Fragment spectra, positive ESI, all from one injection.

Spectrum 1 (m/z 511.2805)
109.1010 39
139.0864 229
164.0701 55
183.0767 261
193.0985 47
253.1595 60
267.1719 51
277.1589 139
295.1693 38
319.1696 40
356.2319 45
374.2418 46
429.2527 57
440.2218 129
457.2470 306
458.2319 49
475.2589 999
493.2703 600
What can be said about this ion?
C29H39N2O6+; most likely C29H38N2O6 as [M+H]+. No structure assigned. Confidence 0.96. RT = 4.6 min.
Peak assignments: 493.2703 = C29H37N2O5+ (H2O lost) | 475.2589 = C29H35N2O4+ (2 H2O lost) | 458.2319 = C29H32NO4+ (2 H2O + NH3 lost) | 457.2470 = C29H33N2O3+ (3 H2O lost) | 440.2218 = C29H30NO3+ (H9NO3 lost) | 429.2527 = C28H33N2O2+ (CH6O4 lost) | 319.1696 = C22H23O2+ | 277.1589 = C20H21O+ | 267.1719 = C14H23N2O3+ | 253.1595 = C18H21O+ | 183.0767 = C8H11N2O3+ | 164.0701 = C9H10NO2+ | 139.0864 = C7H11N2O+

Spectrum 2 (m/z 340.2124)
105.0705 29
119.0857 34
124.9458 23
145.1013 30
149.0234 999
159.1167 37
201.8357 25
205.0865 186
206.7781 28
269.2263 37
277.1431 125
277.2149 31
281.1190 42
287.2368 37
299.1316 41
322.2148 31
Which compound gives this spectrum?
C18H30NO5+; most likely C18H26O5 as [M+NH4]+. No structure assigned. Class: Benzene and substituted derivatives. Confidence 0.96. RT = 4.5 min.
Peak assignments: 277.1431 = C16H21O4+ (C2H9NO lost) | 149.0234 = C8H5O3+

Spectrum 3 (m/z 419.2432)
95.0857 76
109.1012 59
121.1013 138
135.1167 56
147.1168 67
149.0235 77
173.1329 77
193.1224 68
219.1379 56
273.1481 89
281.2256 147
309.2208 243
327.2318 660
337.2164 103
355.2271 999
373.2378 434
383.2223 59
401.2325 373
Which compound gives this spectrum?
Composition C24H35O6+; not identified further. Confidence 1.00. RT = 4.7 min.
Peak assignments: 401.2325 = C24H33O5+ (H2O lost) | 383.2223 = C24H31O4+ (2 H2O lost) | 373.2378 = C23H33O4+ (CH2O2 lost) | 355.2271 = C23H31O3+ (CH2O2 + H2O lost) | 337.2164 = C23H29O2+ (CH6O4 lost) | 327.2318 = C22H31O2+ (C2H4O4 lost) | 309.2208 = C22H29O+ | 281.2256 = C21H29+ | 273.1481 = C17H21O3+ | 219.1379 = C14H19O2+ | 193.1224 = C12H17O2+ | 173.1329 = C13H17+ | 149.0235 = C8H5O3+ | 147.1168 = C11H15+ | 135.1167 = C10H15+ | 121.1013 = C9H13+ | 109.1012 = C8H13+ | 95.0857 = C7H11+

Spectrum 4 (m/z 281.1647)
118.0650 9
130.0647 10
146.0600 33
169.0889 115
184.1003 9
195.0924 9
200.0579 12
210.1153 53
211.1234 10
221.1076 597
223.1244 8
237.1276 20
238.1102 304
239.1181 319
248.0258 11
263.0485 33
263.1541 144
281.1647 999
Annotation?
C18H21N2O+; most likely C18H20N2O as [M+H]+. No structure assigned. Confidence 0.96. RT = 4.6 min.
Peak assignments: 281.1647 = C18H21N2O+ precursor | 263.1541 = C18H19N2+ (H2O lost) | 239.1181 = C15H15N2O+ (C3H6 lost) | 238.1102 = C15H14N2O+• | 221.1076 = C15H13N2+ (C3H8O lost) | 169.0889 = C12H11N+• | 146.0600 = C9H8NO+

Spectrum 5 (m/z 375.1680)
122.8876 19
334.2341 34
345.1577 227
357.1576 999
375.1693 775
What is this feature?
C21H24N2NaO3+; most likely C21H24N2O3 as [M+Na]+. No structure assigned. This ion alone may not settle the call. Confidence 0.91. RT = 4.5 min.
Peak assignments: 375.1693 = C21H24N2NaO3+ precursor | 357.1576 = C21H22N2NaO2+ (H2O lost) | 345.1577 = C20H22N2NaO2+ (CH2O lost)

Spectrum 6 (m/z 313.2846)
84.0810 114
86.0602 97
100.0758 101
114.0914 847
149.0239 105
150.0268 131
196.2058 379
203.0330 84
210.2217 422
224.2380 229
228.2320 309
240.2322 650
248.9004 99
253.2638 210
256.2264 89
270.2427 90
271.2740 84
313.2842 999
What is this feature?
Composition C18H37N2O2+; not identified further. Confidence 0.97. RT = 4.6 min.
Peak assignments: 313.2842 = C18H37N2O2+ precursor | 271.2740 = C16H35N2O+ (C2H2O lost) | 270.2427 = C16H32NO2+ (C2H5N lost) | 256.2264 = C15H30NO2+ (C3H7N lost) | 253.2638 = C16H33N2+ (C2H4O2 lost) | 240.2322 = C15H30NO+ (C3H7NO lost) | 228.2320 = C14H30NO+ (C4H7NO lost) | 224.2380 = C15H30N+ (C3H7NO2 lost) | 210.2217 = C14H28N+ | 196.2058 = C13H26N+ | 114.0914 = C6H12NO+ | 100.0758 = C5H10NO+ | 86.0602 = C4H8NO+ | 84.0810 = C5H10N+

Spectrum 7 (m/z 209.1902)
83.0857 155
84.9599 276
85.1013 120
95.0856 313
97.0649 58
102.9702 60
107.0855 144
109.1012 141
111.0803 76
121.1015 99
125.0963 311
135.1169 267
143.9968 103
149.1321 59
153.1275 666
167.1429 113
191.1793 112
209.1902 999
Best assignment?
Composition C14H25O+; not identified further. Confidence 1.00. RT = 4.7 min.
Peak assignments: 209.1902 = C14H25O+ precursor | 191.1793 = C14H23+ (H2O lost) | 167.1429 = C11H19O+ (C3H6 lost) | 153.1275 = C10H17O+ (C4H8 lost) | 149.1321 = C11H17+ (C3H8O lost) | 135.1169 = C10H15+ (C4H10O lost) | 125.0963 = C8H13O+ (C6H12 lost) | 121.1015 = C9H13+ (C5H12O lost) | 111.0803 = C7H11O+ (C7H14 lost) | 109.1012 = C8H13+ | 107.0855 = C8H11+ | 97.0649 = C6H9O+ | 95.0856 = C7H11+ | 85.1013 = C6H13+ | 83.0857 = C6H11+

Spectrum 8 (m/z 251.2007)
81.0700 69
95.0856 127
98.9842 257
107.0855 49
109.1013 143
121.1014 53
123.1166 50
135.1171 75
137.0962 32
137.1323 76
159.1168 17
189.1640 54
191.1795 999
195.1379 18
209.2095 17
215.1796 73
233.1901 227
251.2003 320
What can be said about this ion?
C16H26O2, seen as [M+H]+. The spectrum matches Sclareolide, C12(C)CCCC(C)(C)C1CCC1(C)OC(=O)CC12 (MSI level 2). Belongs to Organoheterocyclic compounds / Naphthofurans. RT = 4.7 min.
Peak assignments: 251.2003 = C16H27O2+ precursor | 233.1901 = C16H25O+ (H2O lost) | 215.1796 = C16H23+ (2 H2O lost) | 195.1379 = C12H19O2+ (C4H8 lost) | 191.1795 = C14H23+ (C2H4O2 lost) | 189.1640 = C14H21+ (C2H6O2 lost) | 137.1323 = C10H17+ | 137.0962 = C9H13O+ | 135.1171 = C10H15+ | 123.1166 = C9H15+ | 121.1014 = C9H13+ | 109.1013 = C8H13+ | 107.0855 = C8H11+ | 95.0856 = C7H11+ | 81.0700 = C6H9+

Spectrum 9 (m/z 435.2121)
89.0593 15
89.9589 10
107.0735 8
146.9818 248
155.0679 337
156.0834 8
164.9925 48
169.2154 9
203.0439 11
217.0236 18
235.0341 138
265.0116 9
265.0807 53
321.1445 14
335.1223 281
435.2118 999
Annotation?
Level 3: related to the [M+Na]+ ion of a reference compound, CCCCOCCOP(=O)(OCCOCCCC)OCCOCCC(C)O, with -H2 (-2.0157 Da). So [M+Na]+ of C18H37O8P. Probably two fewer hydrogens (one more ring or double bond); the site is not known. The link is tentative. RT = 4.7 min.
Peak assignments: 435.2118 = C18H37NaO8P+ precursor | 335.1223 = C12H25NaO7P+ | 235.0341 = C6H13NaO6P+ | 217.0236 = C6H11NaO5P+ | 203.0439 = C6H13NaO4P+ | 164.9925 = C2H7NaO5P+ | 155.0679 = C6H12NaO3+ | 146.9818 = C2H5NaO4P+

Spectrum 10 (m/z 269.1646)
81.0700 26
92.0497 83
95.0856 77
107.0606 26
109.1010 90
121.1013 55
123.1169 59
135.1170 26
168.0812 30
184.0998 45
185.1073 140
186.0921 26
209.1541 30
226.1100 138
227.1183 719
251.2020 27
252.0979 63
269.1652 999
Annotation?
C17H21N2O+; most likely C17H20N2O as [M+H]+. No structure assigned. Confidence 0.95. RT = 4.7 min.
Peak assignments: 269.1652 = C17H21N2O+ precursor | 227.1183 = C14H15N2O+ (C3H6 lost) | 226.1100 = C14H14N2O+• | 185.1073 = C12H13N2+ (C5H8O lost) | 168.0812 = C12H10N+ | 123.1169 = C9H15+ | 121.1013 = C9H13+ | 109.1010 = C8H13+ | 95.0856 = C7H11+ | 92.0497 = C6H6N+
Ranked candidates for C17H20N2O [M+H]+: CC(=O)Nc1ccc(N(c2ccccc2)C(C)C)cc1 (in silico) 0.15 | something else 0.85

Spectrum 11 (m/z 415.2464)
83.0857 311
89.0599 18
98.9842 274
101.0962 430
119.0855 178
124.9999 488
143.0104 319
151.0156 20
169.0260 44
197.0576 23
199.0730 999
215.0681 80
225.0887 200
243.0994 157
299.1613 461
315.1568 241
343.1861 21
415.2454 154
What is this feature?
C18H39O8P, [M+H]+: CCCCOCCOP(=O)(OCCOCCCC)OCCOCCC(C)O or an isomer (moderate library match). RT = 4.7 min.
Peak assignments: 415.2454 = C18H40O8P+ precursor | 315.1568 = C12H28O7P+ | 299.1613 = C12H28O6P+ | 243.0994 = C8H20O6P+ | 225.0887 = C8H18O5P+ | 215.0681 = C6H16O6P+ | 199.0730 = C6H16O5P+ | 197.0576 = C6H14O5P+ | 169.0260 = C4H10O5P+ | 143.0104 = C2H8O5P+ | 124.9999 = C2H6O4P+ | 101.0962 = C6H13O+ | 98.9842 = H4O4P+ | 89.0599 = C4H9O2+ | 83.0857 = C6H11+

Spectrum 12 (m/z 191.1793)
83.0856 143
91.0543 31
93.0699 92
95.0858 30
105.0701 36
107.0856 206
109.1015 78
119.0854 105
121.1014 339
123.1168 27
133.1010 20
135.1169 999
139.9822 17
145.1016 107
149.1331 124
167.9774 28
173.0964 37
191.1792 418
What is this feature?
Composition C14H23+; not identified further. Confidence 1.00. RT = 4.7 min.
Peak assignments: 191.1792 = C14H23+ precursor | 149.1331 = C11H17+ (C3H6 lost) | 135.1169 = C10H15+ (C4H8 lost) | 121.1014 = C9H13+ (C5H10 lost) | 119.0854 = C9H11+ (C5H12 lost) | 109.1015 = C8H13+ (C6H10 lost) | 107.0856 = C8H11+ (C6H12 lost) | 93.0699 = C7H9+ (C7H14 lost) | 83.0856 = C6H11+

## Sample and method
Organism: Amycolatopsis
MS platform: Q-Exactive
Study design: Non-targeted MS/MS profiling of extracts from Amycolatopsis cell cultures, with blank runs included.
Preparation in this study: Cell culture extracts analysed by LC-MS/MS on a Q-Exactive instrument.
Material: cell culture extract
Method: Q-Exactive LC-MS/MS
Project: Amycolatopsis Extracts
Keywords: Amycolatopsis, LC-MS/MS, extracts
Repository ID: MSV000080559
